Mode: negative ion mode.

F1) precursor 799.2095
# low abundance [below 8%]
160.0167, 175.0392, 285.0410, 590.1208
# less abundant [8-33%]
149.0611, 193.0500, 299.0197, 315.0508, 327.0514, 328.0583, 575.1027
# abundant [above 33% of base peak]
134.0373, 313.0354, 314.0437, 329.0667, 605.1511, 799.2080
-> Ion C38H39O19-, likely [M-H]- of C38H40O19; structure open. Class: Flavonoids. CE 27.5.
Peak formulas, by exact mass: 799.2080 C38H39O19- precursor; 605.1511 C28H29O15-; 575.1027 C26H23O15-; 329.0667 C17H13O7-; 328.0583 C17H12O7-•; 327.0514 C17H11O7-; 315.0508 C16H11O7-; 314.0437 C16H10O7-•; 313.0354 C16H9O7-; 193.0500 C10H9O4-; 175.0392 C10H7O3-; 149.0611 C9H9O2-; 134.0373 C8H6O2-•

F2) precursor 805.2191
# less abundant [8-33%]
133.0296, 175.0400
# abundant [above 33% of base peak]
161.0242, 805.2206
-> Ion C37H41O20-, likely [M-H]- of C37H42O20; structure open. Class: Carboxylic acids and derivatives. CE 27.5.
Peak formulas, by exact mass: 805.2206 C37H41O20- precursor; 175.0400 C10H7O3-; 161.0242 C9H5O3-; 133.0296 C8H5O2-

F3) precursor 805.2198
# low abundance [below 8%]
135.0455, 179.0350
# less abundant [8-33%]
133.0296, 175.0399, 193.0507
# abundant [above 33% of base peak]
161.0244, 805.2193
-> Ion C37H41O20-, likely [M-H]- of C37H42O20; structure open. Class: Carboxylic acids and derivatives. CE 27.5.
Peak formulas, by exact mass: 805.2193 C37H41O20- precursor; 193.0507 C10H9O4-; 175.0399 C10H7O3-; 161.0244 C9H5O3-; 135.0455 C8H7O2-; 133.0296 C8H5O2-

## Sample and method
Study organism: Oryza sativa
Mass spectrometer: Q Exactive
Title: Reference metabolome of Oryza sativa, several tissues, redundant spectra removed
